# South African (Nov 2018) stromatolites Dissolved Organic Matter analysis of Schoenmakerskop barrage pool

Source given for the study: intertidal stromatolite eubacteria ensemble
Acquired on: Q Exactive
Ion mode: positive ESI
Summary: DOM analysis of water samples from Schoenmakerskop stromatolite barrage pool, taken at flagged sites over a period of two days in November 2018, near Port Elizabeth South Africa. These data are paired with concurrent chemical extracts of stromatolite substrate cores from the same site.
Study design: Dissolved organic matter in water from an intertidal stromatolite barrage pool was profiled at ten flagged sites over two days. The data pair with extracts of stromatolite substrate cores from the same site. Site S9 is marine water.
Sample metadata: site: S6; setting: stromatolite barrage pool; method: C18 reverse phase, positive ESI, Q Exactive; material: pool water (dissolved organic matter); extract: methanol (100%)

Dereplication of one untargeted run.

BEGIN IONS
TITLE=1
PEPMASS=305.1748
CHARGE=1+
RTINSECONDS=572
305.174 100 C18H25O4+ (precursor)
287.200 39
287.164 57 C18H23O3+ (H2O lost)
263.164 35 C16H23O3+ (C2H2O lost)
259.169 25 C17H23O2+ (CH2O2 lost)
245.153 36 C16H21O2+ (C2H4O2 lost)
227.143 22 C16H19O+ (C2H6O3 lost)
203.143 30 C14H19O+
185.132 23 C14H17+
173.132 24 C13H17+
171.117 22 C13H15+
163.112 25 C11H15O+
159.117 28 C12H15+
147.117 23 C11H15+
145.101 30 C11H13+
135.080 24
133.101 31
123.080 23
121.101 37
119.085 38 C9H11+
111.080 24 C7H11O+
109.101 82 C8H13+
109.065 29 C7H9O+
107.085 48 C8H11+
105.070 26 C8H9+
95.085 47 C7H11+
93.070 36 C7H9+
81.070 38 C6H9+
END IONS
Composition C18H25O4+; not identified further.

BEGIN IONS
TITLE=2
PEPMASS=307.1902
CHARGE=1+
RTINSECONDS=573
307.190 100 C18H27O4+ (precursor)
289.180 50 C18H25O3+ (H2O lost)
271.169 21 C18H23O2+ (2 H2O lost)
247.169 22 C16H23O2+ (C2H4O2 lost)
234.161 50 C15H22O2+•
233.153 36 C15H21O2+ (C3H6O2 lost)
219.138 81 C14H19O2+ (C4H8O2 lost)
191.143 57 C13H19O+
163.112 21 C11H15O+
159.117 23 C12H15+
149.096 23 C10H13O+
147.117 22 C11H15+
145.101 24 C11H13+
135.117 20 C10H15+
135.080 27
133.101 27
123.117 31 C9H15+
123.080 27
121.101 35
119.085 31 C9H11+
109.101 42 C8H13+
109.065 24 C7H9O+
107.085 42 C8H11+
105.070 24 C8H9+
95.085 51 C7H11+
95.049 22 C6H7O+
93.070 29 C7H9+
81.070 39 C6H9+
END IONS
Composition C18H27O4+; not identified further.

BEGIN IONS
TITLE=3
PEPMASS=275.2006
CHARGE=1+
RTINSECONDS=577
275.200 100 C18H27O2+ (precursor)
257.190 95 C18H25O+ (H2O lost)
239.179 23 C18H23+ (2 H2O lost)
217.159 37 C15H21O+ (C3H6O lost)
215.143 20 C15H19O+ (C3H8O lost)
201.127 32 C14H17O+ (C4H10O lost)
199.148 42 C15H19+ (C3H8O2 lost)
199.112 31
197.132 19 C15H17+ (C3H10O2 lost)
189.127 21 C13H17O+ (C5H10O lost)
187.112 35 C13H15O+ (C5H12O lost)
183.117 20
173.132 26 C13H17+
163.112 25 C11H15O+
159.117 32 C12H15+
157.101 27 C12H13+
149.096 21 C10H13O+
147.117 27 C11H15+
145.101 26 C11H13+
143.085 19 C11H11+
133.101 27
121.101 20
119.085 37 C9H11+
109.101 45 C8H13+
107.085 18 C8H11+
105.070 26 C8H9+
95.086 37 C7H11+
85.065 39 C5H9O+
END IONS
Composition C18H27O2+; not identified further.

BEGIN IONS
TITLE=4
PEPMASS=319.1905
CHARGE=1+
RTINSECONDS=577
319.188 36 C19H27O4+ (precursor)
301.216 33
301.180 20 C19H25O3+ (H2O lost)
301.143 61
257.153 47 C17H21O2+ (C2H6O2 lost)
246.088 72
245.153 29 C16H21O2+ (C3H6O2 lost)
205.122 100 C13H17O2+
201.127 19 C14H17O+
197.044 78
179.034 28 C9H7O4+
175.148 18 C13H19+
175.112 22 C12H15O+
163.112 18 C11H15O+
161.096 23 C11H13O+
159.117 29 C12H15+
145.101 25 C11H13+
135.117 18 C10H15+
133.101 27
121.101 48
119.085 25 C9H11+
109.101 29 C8H13+
107.085 30 C8H11+
105.070 23 C8H9+
95.085 30 C7H11+
93.070 29 C7H9+
81.070 27 C6H9+
79.054 20 C6H7+
END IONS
Composition C19H27O4+; not identified further.

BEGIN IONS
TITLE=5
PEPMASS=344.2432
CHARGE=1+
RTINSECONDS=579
344.241 3 C18H34NO5+ (precursor)
326.233 3
298.237 98 C17H32NO3+ (CH2O2 lost)
280.227 8 C17H30NO2+ (CH2O2 + H2O lost)
262.216 3
230.175 19 C12H24NO3+
212.164 5 C12H22NO2+
194.154 8 C12H20NO+
185.153 4 C11H21O2+
177.127 4
172.097 2
167.143 8 C11H19O+
149.132 19 C11H17+
132.102 14 C6H14NO2+
130.086 4
121.101 3
109.101 4
107.085 4 C8H11+
95.085 9 C7H11+
93.070 5 C7H9+
86.096 100 C5H12N+
83.086 3
81.070 8 C6H9+
79.054 2
END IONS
Likely formula C18H33NO5 ([M+H]+, ion C18H34NO5+). Class: Carboxylic acids and derivatives.
